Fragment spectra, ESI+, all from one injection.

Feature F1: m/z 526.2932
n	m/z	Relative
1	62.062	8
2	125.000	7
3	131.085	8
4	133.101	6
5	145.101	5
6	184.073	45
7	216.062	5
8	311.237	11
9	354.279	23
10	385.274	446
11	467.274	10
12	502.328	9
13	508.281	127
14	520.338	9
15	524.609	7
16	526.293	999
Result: Ion formula C27H45NO7P+; adduct and structure open. Likely class: Glycerophospholipids. RT = 1.3 min.
Fragment ions: 526.293 precursor; 508.281 C27H43NO6P+; 385.274 C25H37O3+; 184.073 C5H15NO4P+

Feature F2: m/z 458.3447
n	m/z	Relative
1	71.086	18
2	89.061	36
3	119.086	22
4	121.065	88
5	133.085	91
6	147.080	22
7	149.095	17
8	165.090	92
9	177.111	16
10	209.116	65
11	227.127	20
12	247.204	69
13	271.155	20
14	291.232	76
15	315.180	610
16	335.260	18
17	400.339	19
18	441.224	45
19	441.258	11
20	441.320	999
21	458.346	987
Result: Likely formula C25H44O6 ([M+NH4]+, ion C25H48NO6+). Likely class: Benzene and substituted derivatives. RT = 1.5 min.
Structure candidates for C25H44O6 [M+NH4]+, most likely first: CCCCCCC(C)(C)c1ccc(OCCOCCOCCOCCOCCO)cc1 (0.50); CCCCCCCCCc1ccc(OCCOCCOCCOCCOCCO)cc1 (0.06); CCC(C)CCC(CC)c1ccc(OCCOCCOCCOCCOCCO)cc1 (0.04); CCCCCC(C)(CC)c1ccc(OCCOCCOCCOCCOCCO)cc1 (0.04); something else (0.36)
Fragment ions: 458.346 precursor; 441.320 C25H45O6+; 315.180 C16H27O6+; 247.204 C17H27O+; 121.065 C8H9O+

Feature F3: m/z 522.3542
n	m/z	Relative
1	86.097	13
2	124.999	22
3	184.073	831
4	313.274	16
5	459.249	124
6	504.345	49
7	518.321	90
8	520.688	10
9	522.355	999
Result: Ion formula C26H53NO7P+; adduct and structure open. Likely class: Glycerophospholipids. RT = 1.6 min.
Fragment ions: 522.355 precursor; 504.345 C26H51NO6P+; 184.073 C5H15NO4P+

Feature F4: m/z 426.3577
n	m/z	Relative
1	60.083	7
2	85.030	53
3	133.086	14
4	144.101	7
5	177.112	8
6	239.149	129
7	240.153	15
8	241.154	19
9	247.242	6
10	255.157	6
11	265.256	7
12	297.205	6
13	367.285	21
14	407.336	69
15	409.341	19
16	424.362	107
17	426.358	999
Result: Lipid: CAR 18:1 (C25H47NO4, [M+H]+). RT = 1.8 min.
Fragment ions: 426.358 precursor; 367.285 C22H39O4+; 297.205 C17H29O4+; 247.242 C18H31+; 85.030 C4H5O2+

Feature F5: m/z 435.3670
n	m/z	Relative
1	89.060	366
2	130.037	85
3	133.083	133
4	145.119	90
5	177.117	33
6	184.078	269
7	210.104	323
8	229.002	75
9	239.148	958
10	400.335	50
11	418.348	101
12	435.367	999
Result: Ion formula C24H51O6+; adduct and structure open. Another ion of the same compound would help confirm this. RT = 2.6 min.
Fragment ions: 435.367 precursor; 239.148 C10H23O6+

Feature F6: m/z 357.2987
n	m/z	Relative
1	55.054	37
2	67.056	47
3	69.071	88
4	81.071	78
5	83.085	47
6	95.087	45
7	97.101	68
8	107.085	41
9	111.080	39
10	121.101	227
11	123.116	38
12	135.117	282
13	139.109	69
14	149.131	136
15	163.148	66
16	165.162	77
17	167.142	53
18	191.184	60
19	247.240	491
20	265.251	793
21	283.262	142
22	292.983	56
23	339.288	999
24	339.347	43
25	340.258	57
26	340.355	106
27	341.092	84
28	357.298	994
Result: [M+H]+ of MG 18:1, C21H40O4. RT = 2.9 min.
Fragment ions: 357.298 precursor; 339.288 C21H39O3+; 283.262 C18H35O2+; 265.251 C18H33O+; 247.240 C18H31+; 163.148 C12H19+; 149.131 C11H17+; 135.117 C10H15+; 121.101 C9H13+; 107.085 C8H11+; 97.101 C7H13+; 95.087 C7H11+; 83.085 C6H11+; 81.071 C6H9+; 69.071 C5H9+

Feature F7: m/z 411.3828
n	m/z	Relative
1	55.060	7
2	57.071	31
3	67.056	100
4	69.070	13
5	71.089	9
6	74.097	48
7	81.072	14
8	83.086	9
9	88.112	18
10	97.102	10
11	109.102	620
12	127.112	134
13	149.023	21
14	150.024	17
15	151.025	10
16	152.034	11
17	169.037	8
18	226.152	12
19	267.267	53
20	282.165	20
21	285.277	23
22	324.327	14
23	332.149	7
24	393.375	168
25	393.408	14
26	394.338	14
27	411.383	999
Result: Ion formula C26H51O3+; adduct and structure open. Likely class: Fatty Acyls. RT = 4.6 min.
Fragment ions: 411.383 precursor; 393.375 C26H49O2+; 267.267 C18H35O+; 127.112 C8H15O+; 109.102 C8H13+

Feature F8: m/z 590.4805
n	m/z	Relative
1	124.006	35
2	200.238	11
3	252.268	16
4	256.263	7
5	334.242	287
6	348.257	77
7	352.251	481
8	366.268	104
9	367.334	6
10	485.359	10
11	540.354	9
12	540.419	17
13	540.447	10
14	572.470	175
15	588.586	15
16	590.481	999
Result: Ion formula C33H68NO5S+; adduct and structure open. Likely class: Fatty Acyls. RT = 5.0 min.
Fragment ions: 590.481 precursor; 572.470 C33H66NO4S+; 366.268 C18H40NO4S+; 352.251 C17H38NO4S+; 348.257 C18H38NO3S+; 334.242 C17H36NO3S+; 124.006 C2H6NO3S+

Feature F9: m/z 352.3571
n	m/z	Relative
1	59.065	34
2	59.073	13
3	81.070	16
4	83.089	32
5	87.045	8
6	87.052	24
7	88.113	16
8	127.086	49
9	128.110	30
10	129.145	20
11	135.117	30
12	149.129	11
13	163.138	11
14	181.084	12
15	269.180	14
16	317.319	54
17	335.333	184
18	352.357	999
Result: Ion formula C23H46NO+; adduct and structure open. RT = 5.0 min.
Fragment ions: 352.357 precursor; 335.333 C23H43O+; 317.319 C23H41+; 135.117 C10H15+; 88.113 C5H14N+; 81.070 C6H9+

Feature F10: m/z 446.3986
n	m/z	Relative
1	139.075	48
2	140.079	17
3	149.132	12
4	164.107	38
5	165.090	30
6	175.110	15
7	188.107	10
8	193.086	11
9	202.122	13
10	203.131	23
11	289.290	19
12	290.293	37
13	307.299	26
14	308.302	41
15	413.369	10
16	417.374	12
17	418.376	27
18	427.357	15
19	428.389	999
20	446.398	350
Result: Ion formula probably C29H52NO2+. RT = 5.1 min.
Structure candidates for C29H51NO2 [M+H]+, most likely first: Cc1c(C)c2c(c(C)c1NO)CCC(C)(CCCC(C)CCCC(C)CCCC(C)C)O2 (0.10); Cc1c(N)c(C)c2c(c1CO)OC(C)(CCCC(C)CCCC(C)CCCC(C)C)CC2 (in silico) (0.04); something else (0.86)
Fragment ions: 446.398 precursor; 428.389 C29H50NO+; 139.075 C8H11O2+

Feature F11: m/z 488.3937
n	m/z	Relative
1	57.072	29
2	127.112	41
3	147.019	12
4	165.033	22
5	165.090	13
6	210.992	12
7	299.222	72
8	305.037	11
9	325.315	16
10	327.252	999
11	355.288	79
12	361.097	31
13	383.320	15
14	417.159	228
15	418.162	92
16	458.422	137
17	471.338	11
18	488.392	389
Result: Ion formula probably C27H54NO6+. RT = 5.2 min.
Fragment ions: 488.392 precursor; 327.252 C19H35O4+; 299.222 C17H31O4+; 127.112 C8H15O+

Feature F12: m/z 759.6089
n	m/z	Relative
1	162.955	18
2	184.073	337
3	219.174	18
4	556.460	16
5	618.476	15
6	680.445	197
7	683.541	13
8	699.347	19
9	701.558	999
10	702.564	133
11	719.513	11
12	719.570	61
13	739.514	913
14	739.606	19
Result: Unassigned. RT = 5.3 min

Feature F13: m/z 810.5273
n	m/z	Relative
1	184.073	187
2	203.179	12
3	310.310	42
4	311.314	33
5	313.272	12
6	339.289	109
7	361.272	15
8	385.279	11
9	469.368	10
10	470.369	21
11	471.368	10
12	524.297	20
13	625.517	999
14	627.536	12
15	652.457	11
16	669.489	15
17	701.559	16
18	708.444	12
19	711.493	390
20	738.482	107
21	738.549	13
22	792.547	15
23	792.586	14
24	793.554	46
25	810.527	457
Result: Lipid: PS 38:5 (C44H76NO10P, [M+H]+). Only the total of carbons and double bonds is known. RT = 5.4 min.
Fragment ions: 810.527 precursor; 738.482 C44H69NO6P+; 339.289 C21H39O3+; 310.310 C20H40NO+

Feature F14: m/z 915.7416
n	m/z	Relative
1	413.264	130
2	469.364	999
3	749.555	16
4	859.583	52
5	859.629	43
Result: Ion formula C58H100NaO6+; adduct and structure open. RT = 5.6 min.
Fragment ions: 469.364 C29H50NaO3+; 413.264 C24H38NaO4+

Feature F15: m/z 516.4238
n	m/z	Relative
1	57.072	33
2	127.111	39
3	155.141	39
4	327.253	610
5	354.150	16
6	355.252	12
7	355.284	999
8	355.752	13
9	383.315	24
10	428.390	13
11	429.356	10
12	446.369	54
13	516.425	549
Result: Likely formula C29H54O6 ([M+NH4]+, ion C29H58NO6+). Likely class: Glycerolipids. RT = 6.0 min.
Fragment ions: 516.425 precursor; 355.284 C21H39O4+; 327.253 C19H35O4+

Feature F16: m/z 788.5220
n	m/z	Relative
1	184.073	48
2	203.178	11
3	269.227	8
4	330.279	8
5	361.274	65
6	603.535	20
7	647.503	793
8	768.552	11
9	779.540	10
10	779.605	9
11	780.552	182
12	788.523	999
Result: Ion formula C45H75NO8P+; adduct and structure open. Likely class: Glycerophospholipids. RT = 6.0 min.
Fragment ions: 788.523 precursor; 647.503 C43H67O4+; 361.274 C23H37O3+; 184.073 C5H15NO4P+

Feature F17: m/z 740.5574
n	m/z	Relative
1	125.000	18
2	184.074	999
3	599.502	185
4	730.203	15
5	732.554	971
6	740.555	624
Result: [M+H]+ of PC O-34:4, C42H78NO7P (rule-based lipid annotation). RT = 6.1 min.
Fragment ions: 740.555 precursor; 599.502 C39H67O4+; 184.074 C5H15NO4P+

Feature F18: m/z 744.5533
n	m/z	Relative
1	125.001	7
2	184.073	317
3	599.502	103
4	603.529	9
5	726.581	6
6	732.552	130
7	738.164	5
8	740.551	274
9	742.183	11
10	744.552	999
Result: Ion formula C41H79NO8P+; adduct and structure open. Likely class: Glycerophospholipids. RT = 6.1 min.
Fragment ions: 744.552 precursor; 599.502 C39H67O4+; 184.073 C5H15NO4P+

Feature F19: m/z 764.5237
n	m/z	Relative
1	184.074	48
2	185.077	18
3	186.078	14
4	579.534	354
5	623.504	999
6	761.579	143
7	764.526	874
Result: [M+H]+ of PE 38:6, C43H74NO8P (rule-based lipid annotation). RT = 6.3 min.
Fragment ions: 764.526 precursor; 623.504 C41H67O4+; 579.534 C37H71O4+

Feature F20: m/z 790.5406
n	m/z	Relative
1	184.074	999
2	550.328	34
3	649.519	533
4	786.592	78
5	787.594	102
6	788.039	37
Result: Ion formula C45H77NO8P+; adduct and structure open. Likely class: Glycerophospholipids. RT = 6.5 min.
Fragment ions: 649.519 C43H69O4+; 184.074 C5H15NO4P+

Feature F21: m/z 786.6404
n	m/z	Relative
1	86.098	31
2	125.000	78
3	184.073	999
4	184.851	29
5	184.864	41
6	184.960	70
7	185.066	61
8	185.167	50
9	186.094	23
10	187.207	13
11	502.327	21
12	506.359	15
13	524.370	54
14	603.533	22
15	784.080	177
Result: The ion is best explained as C45H89NO7P+. RT = 6.9 min.
Fragment ions: 524.370 C26H55NO7P+; 184.073 C5H15NO4P+; 125.000 C2H6O4P+

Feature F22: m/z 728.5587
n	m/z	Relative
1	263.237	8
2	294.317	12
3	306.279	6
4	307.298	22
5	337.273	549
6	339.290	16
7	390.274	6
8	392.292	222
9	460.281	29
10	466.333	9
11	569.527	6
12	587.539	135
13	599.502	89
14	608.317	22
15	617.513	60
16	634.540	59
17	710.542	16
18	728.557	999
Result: Ion formula C41H79NO7P+; adduct and structure open. Likely class: Glycerophospholipids. RT = 7.4 min.
Fragment ions: 728.557 precursor; 599.502 C39H67O4+; 587.539 C39H71O3+; 460.281 C23H43NO6P+; 337.273 C21H37O3+; 307.298 C21H39O+

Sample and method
Organism: Mus musculus
Preparation in this study: Plasma from 10-month-old offspring analysed by untargeted QTOF LC-MS; pooled plasma, experiment pool and lipid standard runs included.
This injection: time: 10 months; treatment: maternal Western diet plus BPA; material: plasma
Study: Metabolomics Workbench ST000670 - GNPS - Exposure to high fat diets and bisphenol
